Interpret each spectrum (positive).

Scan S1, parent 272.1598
127.0866; 100 (C6H11N2O+ (C6H11NO3 lost)) | 70.0646; 91 (C4H8N+) | 155.0816; 39 (C7H11N2O2+ (C5H11NO2 lost)) | 215.1389; 36 (C10H19N2O3+ (C2H3NO lost)) | 128.0901; 4 | 216.1422; 4 | 128.0708; 3 | 71.0679; 3 | 72.0804; 3 | 156.0844; 3
272.1606; 2 (C12H22N3O4+ precursor) | 255.1345; 2 | 169.1328; 1 | 118.0868; 1
Assignment: The ion is C12H22N3O4+. Likely class: Polypeptides. Confidence 1.00. tR 4.4 min.

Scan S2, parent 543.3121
272.1597; 100 (C12H22N3O4+) | 70.0643; 98 (C4H8N+) | 155.0815; 96 (C7H11N2O2+) | 254.1588; 42 | 127.0869; 39 (C6H11N2O+) | 195.1115; 20 (C8H13N5O+•) | 215.1378; 19 | 84.0795; 15 | 84.0433; 13 | 110.0713; 9 (C5H8N3+)
98.0608; 9 (C5H8NO+) | 156.0782; 8 | 88.0381; 8 | 107.0533; 7 | 86.0955; 7 (C5H12N+) | 253.1523; 6 | 273.1585; 6 | 161.0876; 5 | 272.1349; 5 | 157.0868; 5
380.1288; 5 | 524.2430; 5
Assignment: The ion is C24H43N6O8+. Likely class: Polypeptides. Confidence 0.99. tR 4.4 min.

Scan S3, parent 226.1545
70.0645; 100 (C4H8N+ (C7H12N2O2 lost)) | 86.0968; 29 (C5H12N+ (C6H8N2O2 lost)) | 147.1129; 10 (C6H15N2O2+ (C5H5N lost)) | 69.0695; 7 (C5H9+ (C6H11N3O2 lost)) | 84.0789; 7 | 130.0859; 6 (C6H12NO2+ (C5H8N2 lost)) | 98.0598; 6 (C5H8NO+ (C6H12N2O lost)) | 129.1015; 5 (C6H13N2O+ (C5H7NO lost)) | 56.0491; 4 (C3H6N+ (C8H14N2O2 lost)) | 178.0611; 4
68.0485; 3 | 104.0532; 2 | 118.0684; 2 | 171.1114; 2 | 162.9238; 2 | 55.0530; 2 | 166.9615; 2 | 209.1260; 2 | 93.0430; 2 | 101.1084; 2
124.9663; 2 | 195.1078; 2
Assignment: The ion is C11H20N3O2+. Likely class: Carboxylic acids and derivatives. Confidence 0.98. tR 4.5 min.

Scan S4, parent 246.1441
166.0863; 100 (C9H12NO2+ (CH8N2O2 lost)) | 87.0552; 61 (C3H7N2O+ (C7H13NO3 lost)) | 86.0964; 52 (C5H12N+ (C5H8N2O4 lost)) | 70.0651; 42 (C4H8N+ (C6H12N2O4 lost)) | 98.0235; 41 (C4H4NO2+ (C6H16N2O2 lost)) | 141.1021; 39 (C7H13N2O+ (C3H7NO3 lost)) | 212.0913; 39 | 69.0701; 37 (C5H9+ (C5H11N3O4 lost)) | 58.0645; 36 (C3H8N+ (C7H12N2O4 lost)) | 155.1183; 33 (C8H15N2O+ (C2H5NO3 lost))
124.0389; 27 (C6H6NO2+ (C4H14N2O2 lost)) | 132.1028; 26 (C6H14NO2+ (C4H6N2O2 lost)) | 187.1081; 26 (C8H15N2O3+ (C2H5NO lost)) | 116.0706; 25 (C5H10NO2+ (C5H10N2O2 lost)) | 84.0804; 20 (C5H10N+ (C5H10N2O4 lost)) | 110.0242; 20 (C5H4NO2+ (C5H16N2O2 lost)) | 74.0232; 19 (C2H4NO2+ (C8H16N2O2 lost)) | 129.1022; 17 (C6H13N2O+ (C4H7NO3 lost)) | 102.0923; 15 (C5H12NO+ (C5H8N2O3 lost)) | 167.0891; 14
120.0795; 11 | 61.0103; 10
Assignment: Likely formula C10H19N3O4 ([M+H]+, ion C10H20N3O4+). Confidence 0.96. tR 4.6 min.
Structure candidates for C10H19N3O4 [M+H]+, most likely first: Asparaginyl-Isoleucine, CCC(C)C(NC(=O)C(N)CC(N)=O)C(=O)O: 0.08; Asn-Leu, CC(C)CC(NC(=O)C(N)CC(N)=O)C(=O)O: 0.06; none of these: 0.86

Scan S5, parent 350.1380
104.0531; 100 (C4H10NS+) | 84.0443; 75 (C4H6NO+) | 201.0873; 74 (C8H13N2O4+ (C5H11NO2S lost)) | 233.0958; 59 (C9H17N2O3S+ (C4H7NO3 lost)) | 188.0738; 54 (C8H14NO2S+ (C5H10N2O4 lost)) | 61.0097; 46 (C2H5S+) | 70.0645; 43 (C4H8N+) | 56.0489; 42 (C3H6N+) | 261.0892; 19 | 155.0816; 17 (C7H11N2O2+ (C6H13NO4S lost))
202.0913; 17 | 140.0703; 17 (C7H10NO2+) | 170.0647; 16 | 102.0563; 16 | 110.0703; 15 | 90.0546; 15 (C3H8NO2+) | 203.1023; 12 (C8H15N2O4+ (C5H9NO2S lost)) | 189.0780; 12 | 204.1038; 12 | 124.0755; 11 (C7H10NO+)
127.0851; 11 | 105.0575; 10
Assignment: Likely formula C13H23N3O6S ([M+H]+, ion C13H24N3O6S+). Confidence 0.91. tR 4.6 min.
Structure candidates for C13H23N3O6S [M+H]+, most likely first: Met-Glu-Ala, CSCCC(N)C(=O)NC(CCC(=O)O)C(=O)NC(C)C(=O)O: 0.29; Met-Ala-Glu, CSCCC(N)C(=O)NC(C)C(=O)NC(CCC(=O)O)C(=O)O: 0.05; none of these: 0.66

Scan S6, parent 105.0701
105.0701; 100 (C8H9+ precursor) | 77.0385; 80 (C6H5+ (C2H4 lost)) | 79.0539; 57 (C6H7+ (C2H2 lost)) | 103.0537; 36 | 51.0224; 18 (C4H3+ (C4H6 lost)) | 95.0482; 15 | 50.0147; 8 (C4H2+•) | 55.9955; 7 | 53.0381; 5 (C4H5+ (C4H4 lost)) | 49.0066; 4 (C4H+ (C4H8 lost))
55.0192; 3 | 63.0237; 3 (C5H3+ (C3H6 lost)) | 81.0327; 3
Assignment: The ion is C8H9+. Confidence 1.00. tR 4.7 min.

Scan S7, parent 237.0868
136.0760; 100 (C8H10NO+ (C3H3NO3 lost)) | 146.0606; 86 (C9H8NO+ (C2H5NO3 lost)) | 174.0558; 53 (C10H8NO2+ (CH5NO2 lost)) | 94.0652; 48 (C6H8N+ (C5H5NO4 lost)) | 91.0542; 41 (C7H7+ (C4H6N2O4 lost)) | 118.0647; 40 (C8H8N+ (C3H5NO4 lost)) | 120.0443; 35 (C7H6NO+ (C4H7NO3 lost)) | 92.0506; 27 | 150.0552; 26 (C8H8NO2+ (C3H5NO2 lost)) | 192.0654; 22 (C10H10NO3+ (CH3NO lost))
117.0579; 18 | 147.0632; 17 | 77.0380; 14 | 84.0797; 14 | 70.0650; 14 (C4H8N+ (C7H5NO4 lost)) | 137.0787; 14 | 86.0958; 13 | 105.0448; 12 | 132.0453; 12 (C8H6NO+ (C3H7NO3 lost)) | 104.0495; 11 (C7H6N+ (C4H7NO4 lost))
202.0504; 10 (C11H8NO3+ (H2O + NH3 lost)) | 148.0401; 10 (C8H6NO2+ (C3H7NO2 lost))
Assignment: Formula C11H12N2O4, ion [M+H]+. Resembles Formylkynurenine (NC(CC(=O)c1ccccc1NC=O)C(=O)O) but not peak for peak; possibly an isomer. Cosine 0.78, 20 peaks. tR 4.8 min.

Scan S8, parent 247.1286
86.0962; 100 (C5H12N+ (C5H7NO5 lost)) | 88.0389; 78 (C3H6NO2+ (C7H13NO3 lost)) | 132.1024; 52 (C6H14NO2+ (C4H5NO3 lost)) | 141.1020; 47 (C7H13N2O+ (C3H6O4 lost)) | 70.0280; 29 (C3H4NO+ (C7H15NO4 lost)) | 166.0873; 28 (C9H12NO2+ (CH7NO3 lost)) | 201.1226; 20 (C9H17N2O3+ (CH2O2 lost)) | 69.0696; 13 (C5H9+ (C5H10N2O5 lost)) | 113.1079; 12 (C6H13N2+ (C4H6O5 lost)) | 110.0238; 12 (C5H4NO2+ (C5H15NO3 lost))
187.1079; 8 (C8H15N2O3+ (C2H4O2 lost)) | 87.1005; 6 | 98.0238; 6 (C4H4NO2+ (C6H15NO3 lost)) | 183.1128; 5 (C9H15N2O2+ (CH2O2 + H2O lost)) | 212.0931; 5 | 156.1032; 5 | 142.1066; 5 | 138.0932; 5 | 133.1060; 4 | 84.0801; 3 (C5H10N+ (C5H9NO5 lost))
184.0960; 3 (C9H14NO3+ (CH5NO2 lost)) | 124.0396; 3 (C6H6NO2+ (C4H13NO3 lost))
Assignment: Formula C10H18N2O5, ion [M+H]+. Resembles aspartylleucine (CC(C)CC(NC(=O)C(N)CC(=O)O)C(=O)O) but not peak for peak; possibly an isomer. Belongs to Organic acids and derivatives > Carboxylic acids and derivatives. tR 4.8 min.

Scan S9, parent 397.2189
110.0717; 100 (C5H8N3+) | 227.1137; 65 (C9H15N4O3+ (C8H14N2O2 lost)) | 86.0960; 32 (C5H12N+) | 143.1177; 13 (C7H15N2O+) | 83.0601; 12 (C4H7N2+) | 308.1711; 8 (C14H22N5O3+ (C3H7NO2 lost)) | 209.1035; 8 (C9H13N4O2+ (C8H16N2O3 lost)) | 93.0448; 7 (C5H5N2+) | 290.1611; 6 (C14H20N5O2+ (C3H9NO3 lost)) | 111.0741; 5
228.1172; 5 | 138.0653; 5 | 156.0768; 4 | 397.2208; 4 (C17H29N6O5+ precursor) | 69.0696; 4 | 166.0616; 4 | 136.0777; 3 | 181.1066; 3 | 362.1835; 3 | 245.1385; 2
95.0597; 2 | 75.0550; 2
Assignment: Likely formula C17H28N6O5 ([M+H]+, ion C17H29N6O5+). Likely class: Polypeptides. Confidence 0.98. tR 4.8 min.
Structure candidates for C17H28N6O5 [M+H]+, most likely first: CC(C)CC(NC(=O)CN)C(=O)NC(Cc1cnc[nH]1)C(=O)NC(C)C(=O)O (in silico): 0.12; CCC(C)C(NC(=O)CN)C(=O)NC(Cc1cnc[nH]1)C(=O)NC(C)C(=O)O (in silico): 0.10; none of these: 0.78

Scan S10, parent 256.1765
197.1286; 100 (C10H17N2O2+ (CH5N3 lost)) | 169.1340; 29 (C9H17N2O+ (C2H5N3O lost)) | 256.1766; 28 (C11H22N5O2+ precursor) | 98.0599; 18 (C5H8NO+ (C6H14N4O lost)) | 198.1314; 12 | 70.0643; 11 (C4H8N+ (C7H14N4O2 lost)) | 72.0808; 10 (C4H10N+ (C7H12N4O2 lost)) | 239.1498; 7 (C11H19N4O2+ (NH3 lost)) | 55.0537; 5 (C4H7+) | 99.0916; 5 (C5H11N2+ (C6H11N3O2 lost))
85.0404; 5 (C3H5N2O+ (C8H17N3O lost)) | 71.0479; 4 | 82.0650; 4 | 127.0875; 4 | 152.1067; 4 | 60.0550; 3 | 196.1156; 3 | 196.1447; 3 | 125.0723; 2 | 124.1122; 2
110.0719; 2 | 185.1040; 2
Assignment: Likely formula C11H21N5O2 ([M+H]+, ion C11H22N5O2+). Likely class: Carboxylic acids and derivatives. Confidence 0.98. tR 4.9 min.
Structure candidates for C11H21N5O2 [M+H]+, most likely first: CC(C)C1NC(=O)C(CCCNC(=N)N)NC1=O (in silico): 0.20; none of these: 0.80

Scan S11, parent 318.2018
86.0960; 100 (C5H12N+) | 72.0802; 34 (C4H10N+) | 185.1651; 28 (C10H21N2O+ (C4H7NO4 lost)) | 205.1176; 9 (C8H17N2O4+ (C6H11NO lost)) | 69.0694; 8 (C5H9+) | 87.0993; 6 | 186.1682; 4 | 55.0544; 3 | 57.0571; 2 | 187.1078; 2
110.0710; 2 | 213.1582; 2 | 84.0446; 1 | 206.1215; 1 | 56.0490; 1 | 70.0727; 1 | 70.0641; 1
Assignment: Likely formula C14H27N3O5 ([M+H]+, ion C14H28N3O5+). Likely class: Polypeptides. Confidence 0.97. tR 4.9 min.
Structure candidates for C14H27N3O5 [M+H]+, most likely first: Val-Ile-Ser, CCC(C)C(NC(=O)C(N)C(C)C)C(=O)NC(CO)C(=O)O: 0.13; Val-Leu-Ser, CC(C)CC(NC(=O)C(N)C(C)C)C(=O)NC(CO)C(=O)O: 0.06; Ile-Val-Ser, CCC(C)C(N)C(=O)NC(C(=O)NC(CO)C(=O)O)C(C)C: 0.06; Leu-Val-Ser, CC(C)CC(N)C(=O)NC(C(=O)NC(CO)C(=O)O)C(C)C: 0.03; none of these: 0.72

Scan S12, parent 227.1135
70.0648; 100 (C4H8N+ (C5H7N3O3 lost)) | 86.0958; 63 (C5H12N+ (C4H3N3O3 lost)) | 110.0714; 51 (C5H8N3+ (C4H7NO3 lost)) | 147.1124; 14 | 84.0801; 12 (C5H10N+ (C4H5N3O3 lost)) | 69.0696; 6 (C5H9+ (C4H6N4O3 lost)) | 171.1135; 6 (C8H15N2O2+ (CN2O lost)) | 98.0609; 4 (C5H8NO+ (C4H7N3O2 lost)) | 111.0734; 4 | 71.0679; 4
101.1084; 4 | 130.0861; 4 | 129.1022; 3 | 126.0549; 3 | 58.0641; 3 | 87.0991; 3 | 166.9572; 2 | 209.1034; 2 | 138.0645; 2 | 166.0646; 1
181.1086; 1 | 116.0693; 1
Assignment: Likely formula C9H14N4O3 ([M+H]+, ion C9H15N4O3+). Confidence 0.78. tR 4.9 min.

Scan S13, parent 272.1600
70.0643; 100 (C4H8N+) | 127.0863; 53 (C6H11N2O+ (C6H11NO3 lost)) | 110.0709; 34 (C5H8N3+ (C7H14O4 lost)) | 86.0953; 34 | 215.1386; 27 (C10H19N2O3+ (C2H3NO lost)) | 155.0812; 23 (C7H11N2O2+ (C5H11NO2 lost)) | 84.0793; 22 | 72.0805; 18 (C4H10N+) | 159.0770; 16 (C6H11N2O3+ (C6H11NO lost)) | 84.0443; 15 (C4H6NO+ (C8H16N2O3 lost))
173.1281; 9 (C8H17N2O2+ (C4H5NO2 lost)) | 112.1128; 9 (C7H14N+ (C5H8N2O4 lost)) | 118.0865; 9 (C5H12NO2+ (C7H10N2O2 lost)) | 129.1019; 8 (C6H13N2O+ (C6H9NO3 lost)) | 124.0397; 8 (C6H6NO2+ (C6H16N2O2 lost)) | 56.0490; 8 (C3H6N+) | 175.1225; 7 (C11H15N2+ (CH7NO4 lost)) | 95.0595; 7 (C5H7N2+ (C7H15NO4 lost)) | 199.1420; 6 | 126.0561; 6
157.0803; 6 | 85.0869; 6
Assignment: Likely formula C12H21N3O4 ([M+H]+, ion C12H22N3O4+). Confidence 0.91. tR 5.0 min.

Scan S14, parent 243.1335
86.0960; 100 (C5H12N+ (C6H7NO4 lost)) | 84.0441; 98 (C4H6NO+ (C7H13NO3 lost)) | 132.1022; 48 (C6H14NO2+ (C5H5NO2 lost)) | 197.1287; 14 (C10H17N2O2+ (CH2O2 lost)) | 84.0805; 7 (C5H10N+ (C6H9NO4 lost)) | 129.1022; 5 | 70.0643; 5 (C4H8N+ (C7H11NO4 lost)) | 87.1005; 4 | 56.0489; 3 (C3H6N+ (C8H13NO4 lost)) | 85.0476; 3
113.0700; 3 | 129.0683; 3 | 243.1374; 2 | 141.0664; 2 | 69.0694; 2 (C5H9+ (C6H10N2O4 lost)) | 100.0761; 2 (C5H10NO+ (C6H9NO3 lost)) | 133.1073; 2 | 72.0808; 2 (C4H10N+ (C7H9NO4 lost)) | 110.0717; 2 | 169.0969; 1
198.1341; 1 | 101.1072; 1
Assignment: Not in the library, but it fragments like Pyroglutamylvaline (CC(C)C(NC(=O)C1CCC(=O)N1)C(=O)O) offset by +14.0157 = +CH2. Ion C11H19N2O4+, neutral C11H18N2O4. Reads as one more CH2 (methylated form or homolog). The formula is firmer than the structure. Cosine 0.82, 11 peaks. tR 5.0 min.

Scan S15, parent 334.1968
187.1442; 100 (C9H19N2O2+ (C5H9NO4 lost)) | 86.0962; 50 (C5H12N+) | 74.0597; 33 (C3H8NO+) | 215.1385; 11 (C10H19N2O3+ (C4H9NO3 lost)) | 101.0715; 10 (C4H9N2O+) | 188.1481; 9 | 56.0493; 8 (C3H6N+) | 84.0439; 7 (C4H6NO+) | 142.1228; 6 (C8H16NO+ (C6H12N2O5 lost)) | 233.1485; 3
57.0329; 3 | 58.0647; 3 | 130.0500; 3 | 143.1180; 2 | 120.0649; 2 | 126.0917; 2 | 69.0697; 1 | 72.0797; 1 | 170.1170; 1 | 87.0993; 1
129.1022; 1 | 250.1633; 1
Assignment: Likely formula C14H27N3O6 ([M+H]+, ion C14H28N3O6+). Likely class: Polypeptides. Confidence 0.99. tR 5.1 min.
Structure candidates for C14H27N3O6 [M+H]+, most likely first: Thr-Leu-Thr, CC(C)CC(NC(=O)C(N)C(C)O)C(=O)NC(C(=O)O)C(C)O: 0.19; Thr-Ile-Thr, CCC(C)C(NC(=O)C(N)C(C)O)C(=O)NC(C(=O)O)C(C)O: 0.11; none of these: 0.70

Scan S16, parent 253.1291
110.0716; 100 (C5H8N3+ (C6H9NO3 lost)) | 195.1134; 21 (C10H15N2O2+ (CH2N2O lost)) | 83.0603; 18 (C4H7N2+ (C7H10N2O3 lost)) | 93.0448; 18 (C5H5N2+ (C6H12N2O3 lost)) | 70.0643; 14 (C4H8N+ (C7H9N3O3 lost)) | 84.0810; 11 (C5H10N+ (C6H7N3O3 lost)) | 56.0486; 9 (C3H6N+ (C8H11N3O3 lost)) | 235.1194; 6 (C11H15N4O2+ (H2O lost)) | 111.0739; 6 | 125.0722; 6
156.0766; 6 (C6H10N3O2+ (C5H7NO lost)) | 82.0519; 5 | 129.1015; 4 (C6H13N2O+ (C5H4N2O2 lost)) | 136.0615; 4 | 98.0595; 4 | 84.0449; 4 | 86.0954; 3 | 72.0812; 3 | 84.9593; 3 | 116.0715; 3
53.0376; 3 | 66.0327; 3
Assignment: The ion is C11H17N4O3+. Likely class: Carboxylic acids and derivatives. Confidence 1.00. tR 5.1 min.

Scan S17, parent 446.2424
129.1023; 100 (C6H13N2O+) | 84.0804; 48 (C5H10N+) | 244.1662; 10 (C11H22N3O3+) | 127.0868; 10 (C6H11N2O+) | 70.0648; 9 (C4H8N+) | 175.0904; 6 (C7H15N2OS+) | 82.0649; 6 (C5H8N+) | 116.0716; 6 (C5H10NO2+) | 104.0529; 6 (C4H10NS+) | 61.0100; 6 (C2H5S+)
130.1045; 5 | 56.0494; 4 (C3H6N+) | 84.0441; 4 | 245.1131; 4 | 260.1420; 4 | 85.0836; 3 | 203.0850; 3 | 72.0806; 3 | 86.0963; 3 | 446.2447; 2 (C19H36N5O5S+ precursor)
147.0763; 2 | 261.1438; 2
Assignment: Likely formula C19H35N5O5S ([M+H]+, ion C19H36N5O5S+). Likely class: Polypeptides. Confidence 0.98. tR 5.3 min.
Structure candidates for C19H35N5O5S [M+H]+, most likely first: CSCCC(NC(=O)C(C)N)C(=O)NC(CCCCN)C(=O)N1CCCC1C(=O)O (in silico): 0.13; none of these: 0.87

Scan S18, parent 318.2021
86.0961; 100 (C5H12N+) | 72.0803; 83 (C4H10N+) | 185.1650; 30 (C10H21N2O+ (C4H7NO4 lost)) | 173.1287; 17 (C8H17N2O2+ (C6H11NO3 lost)) | 55.0539; 12 (C4H7+) | 70.0641; 10 | 110.0716; 9 (C5H8N3+) | 219.1334; 7 (C9H19N2O4+ (C5H9NO lost)) | 84.0804; 6 (C5H10N+) | 60.0440; 6 (C2H6NO+)
84.0436; 5 (C4H6NO+) | 87.0996; 5 | 69.0695; 5 (C5H9+) | 201.1250; 4 | 218.1214; 4 | 73.0842; 3 | 156.0772; 3 | 129.1024; 3 | 225.0994; 3 | 56.0491; 3
213.1597; 2 | 217.1196; 2
Assignment: Likely formula C14H27N3O5 ([M+H]+, ion C14H28N3O5+). Likely class: Polypeptides. Confidence 0.96. tR 5.3 min.
Structure candidates for C14H27N3O5 [M+H]+, most likely first: Val-Ile-Ser, CCC(C)C(NC(=O)C(N)C(C)C)C(=O)NC(CO)C(=O)O: 0.13; Val-Leu-Ser, CC(C)CC(NC(=O)C(N)C(C)C)C(=O)NC(CO)C(=O)O: 0.06; Ile-Val-Ser, CCC(C)C(N)C(=O)NC(C(=O)NC(CO)C(=O)O)C(C)C: 0.06; Leu-Val-Ser, CC(C)CC(N)C(=O)NC(C(=O)NC(CO)C(=O)O)C(C)C: 0.03; none of these: 0.72

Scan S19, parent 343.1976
70.0645; 100 (C4H8N+) | 230.1136; 66 (C9H16N3O4+ (C6H11NO lost)) | 86.0960; 39 (C5H12N+) | 84.0796; 17 | 84.0440; 16 (C4H6NO+) | 72.0798; 13 | 110.0704; 10 (C5H8N3+) | 56.0488; 9 (C3H6N+) | 213.0863; 9 (C9H13N2O4+ (C6H14N2O lost)) | 69.0693; 7 (C5H9+)
185.1639; 7 | 231.1164; 6 | 88.0387; 6 (C3H6NO2+) | 183.1508; 5 | 155.0824; 5 (C7H11N2O2+ (C8H16N2O3 lost)) | 83.0601; 5 (C4H7N2+) | 209.0919; 4 (C10H13N2O3+ (C5H14N2O2 lost)) | 181.0981; 4 | 80.0482; 3 | 185.0937; 3
214.0916; 3 | 136.0774; 3
Assignment: Likely formula C15H26N4O5 ([M+H]+, ion C15H27N4O5+). Confidence 0.96. tR 5.3 min.

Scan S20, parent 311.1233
165.0545; 100 (C9H9O3+ (C5H10N2O3 lost)) | 136.0756; 96 (C8H10NO+ tyrosine immonium) | 84.0439; 64 (C4H6NO+) | 182.0813; 52 (C9H12NO3+ (C5H7NO3 lost)) | 130.0502; 23 (C5H8NO3+ (C9H11NO3 lost)) | 91.0541; 20 (C7H7+ benzyl/tropylium) | 70.0645; 19 | 123.0441; 19 (C7H7O2+ (C7H12N2O4 lost)) | 213.1238; 18 | 202.0868; 16 (C12H12NO2+ (C2H7NO4 lost))
119.0498; 14 (C8H7O+ (C6H12N2O5 lost)) | 95.0496; 11 (C6H7O+) | 147.0441; 11 (C9H7O2+ (C5H12N2O4 lost)) | 248.0918; 9 (C13H14NO4+ (CH5NO2 lost)) | 166.0587; 8 | 137.0795; 7 | 86.0958; 6 | 183.0849; 5 | 72.0807; 5 | 110.0716; 5
102.0553; 4 | 169.1334; 4
Assignment: [M+H]+ of Glutamyltyrosine (C14H18N2O6); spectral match. NC(CCC(=O)NC(Cc1ccc(O)cc1)C(=O)O)C(=O)O. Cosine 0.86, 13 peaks. tR 5.3 min.

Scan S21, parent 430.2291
70.0647; 100 (C4H8N+) | 226.1186; 41 (C10H16N3O3+) | 84.0441; 20 (C4H6NO+) | 198.1237; 19 (C9H16N3O2+) | 115.0869; 14 (C5H11N2O+) | 72.0804; 9 (C4H10N+) | 86.0959; 8 (C5H12N+) | 118.0870; 7 (C5H12NO2+) | 101.0709; 7 (C4H9N2O+) | 203.1026; 6 (C8H15N2O4+)
315.1653; 6 (C13H23N4O5+ (C5H9NO2 lost)) | 71.0684; 5 | 84.0806; 5 (C5H10N+) | 126.0549; 5 (C6H8NO2+) | 313.1481; 5 | 430.2276; 4 (C18H32N5O7+ precursor) | 110.0712; 4 | 216.0980; 4 | 136.0615; 3 | 83.0600; 3
98.0598; 3 | 129.1015; 3
Assignment: Likely formula C18H31N5O7 ([M+H]+, ion C18H32N5O7+). Confidence 0.99. tR 5.3 min.
Structure candidates for C18H31N5O7 [M+H]+, most likely first: CC(C)C(NC(=O)C(CO)NC(=O)C(CCC(N)=O)NC(=O)C1CCCN1)C(=O)O (in silico): 0.21; none of these: 0.79

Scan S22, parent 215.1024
127.0867; 100 (C6H11N2O+ (C3H4O3 lost)) | 99.0920; 34 (C5H11N2+ (C4H4O4 lost)) | 169.0604; 30 (C7H9N2O3+ (C2H6O lost)) | 125.0708; 27 (C6H9N2O+ (C3H6O3 lost)) | 72.0803; 26 (C4H10N+ (C5H5NO4 lost)) | 85.0396; 25 (C3H5N2O+ (C6H10O3 lost)) | 70.0646; 20 (C4H8N+ (C5H7NO4 lost)) | 197.0915; 19 (C9H13N2O3+ (H2O lost)) | 155.0818; 15 (C7H11N2O2+ (C2H4O2 lost)) | 82.0645; 13 (C5H8N+ (C4H7NO4 lost))
97.0758; 10 (C5H9N2+ (C4H6O4 lost)) | 55.0535; 10 (C4H7+ (C5H8N2O4 lost)) | 86.0968; 8 (C5H12N+ (C4H3NO4 lost)) | 113.0346; 7 (C4H5N2O2+ (C5H10O2 lost)) | 128.0913; 7 | 141.0654; 6 (C6H9N2O2+ (C3H6O2 lost)) | 84.0791; 5 | 70.0278; 5 | 142.0856; 5 (C7H12NO2+ (C2H3NO2 lost)) | 129.1029; 4
95.0600; 3 | 56.0493; 3
Assignment: Likely formula C9H14N2O4 ([M+H]+, ion C9H15N2O4+). Likely class: Carboxylic acids and derivatives. Confidence 0.97. tR 5.4 min.

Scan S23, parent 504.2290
84.0441; 100 (C4H6NO+) | 86.0962; 77 (C5H12N+) | 101.0712; 68 (C4H9N2O+) | 245.0769; 46 (C9H13N2O6+) | 215.1393; 40 (C10H19N2O3+) | 244.0926; 36 (C9H14N3O5+) | 197.1290; 34 (C10H17N2O2+) | 262.1039; 25 (C9H16N3O6+) | 102.0553; 21 (C4H8NO2+) | 134.0451; 14 (C4H8NO4+)
88.0389; 12 (C3H6NO2+) | 243.1322; 10 | 225.1242; 9 (C11H17N2O3+) | 83.0608; 8 (C4H7N2+) | 129.0658; 7 (C5H9N2O2+) | 227.0662; 7 (C9H11N2O5+) | 246.0827; 6 | 70.0646; 6 (C4H8N+) | 84.0798; 6 (C5H10N+) | 242.1501; 6 (C11H20N3O3+)
87.0991; 5 | 130.0491; 5 (C5H8NO3+)
Assignment: Likely formula C20H33N5O10 ([M+H]+, ion C20H34N5O10+). Likely class: Polypeptides. Confidence 0.99. tR 5.4 min.
Structure candidates for C20H33N5O10 [M+H]+, most likely first: CC(C)CC(NC(=O)C(N)CCC(=O)O)C(=O)NC(CCC(N)=O)C(=O)NC(CC(=O)O)C(=O)O (in silico): 0.12; none of these: 0.88

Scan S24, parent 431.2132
70.0645; 100 (C4H8N+) | 332.1456; 32 (C13H22N3O7+ (C5H9NO lost)) | 185.0922; 19 (C8H13N2O3+) | 235.0923; 17 (C8H15N2O6+ (C10H16N2O2 lost)) | 169.1337; 17 (C9H17N2O+) | 72.0802; 17 (C4H10N+) | 197.1290; 14 (C10H17N2O2+) | 84.0438; 10 (C4H6NO+) | 86.0958; 10 (C5H12N+) | 431.2141; 7 (C18H31N4O8+ precursor)
203.1028; 6 (C8H15N2O4+) | 333.1467; 4 | 157.0975; 4 | 60.0444; 3 | 84.0804; 3 | 102.0550; 3 | 71.0695; 3 | 148.0604; 3 | 217.0821; 3 | 126.0555; 3
55.0534; 2 | 129.1024; 2
Assignment: Likely formula C18H30N4O8 ([M+H]+, ion C18H31N4O8+). Likely class: Polypeptides. Confidence 1.00. tR 5.4 min.
Structure candidates for C18H30N4O8 [M+H]+, most likely first: CC(C)C(N)C(=O)N1CCCC1C(=O)NC(CO)C(=O)NC(CCC(=O)O)C(=O)O (in silico): 0.20; none of these: 0.80

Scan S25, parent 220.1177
90.0548; 100 (C3H8NO2+ (C6H10O3 lost)) | 60.0440; 50 | 86.0960; 49 (C5H12N+ (C4H6O5 lost)) | 98.0240; 33 (C4H4NO2+ (C5H14O3 lost)) | 132.1019; 29 | 72.0439; 19 (C3H6NO+ (C6H12O4 lost)) | 124.0760; 19 (C7H10NO+ (C2H8O4 lost)) | 85.0646; 19 (C5H9O+ (C4H9NO4 lost)) | 70.0278; 17 (C3H4NO+ (C6H14O4 lost)) | 84.0805; 14
184.0963; 13 (C9H14NO3+ (2 H2O lost)) | 103.0757; 13 (C5H11O2+ (C4H7NO3 lost)) | 59.0493; 11 (C3H7O+ (C6H11NO4 lost)) | 70.0650; 11 | 202.1084; 11 (C9H16NO4+ (H2O lost)) | 95.0489; 8 (C6H7O+ (C3H11NO4 lost)) | 116.0342; 8 (C4H6NO3+ (C5H12O2 lost)) | 142.0869; 7 (C7H12NO2+ (C2H6O3 lost)) | 57.0694; 7 (C4H9+ (C5H9NO5 lost)) | 56.0130; 6
72.0797; 6 | 110.0726; 5
Assignment: Tentative: pantothenic acid (C9H17NO5, [M+H]+), CC(C)(CO)C(O)C(=O)NCCC(=O)O, or a close isomer. Belongs to Organic oxygen compounds / Organooxygen compounds. tR 5.4 min.

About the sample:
Organism: Pseudomonas aeruginosa
Mass spectrometer: timsTOF Pro
Preparation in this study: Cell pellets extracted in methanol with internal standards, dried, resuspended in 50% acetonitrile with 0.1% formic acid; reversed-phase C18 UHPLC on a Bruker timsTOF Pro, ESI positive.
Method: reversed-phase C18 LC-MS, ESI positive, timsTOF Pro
Time: grown to OD600 about 2
Strain: isolate ESP088
Extract: methanol
Medium: LB medium
Material: bacterial cell pellet
Study: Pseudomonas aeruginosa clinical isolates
Keywords: Pseudomonas aeruginosa
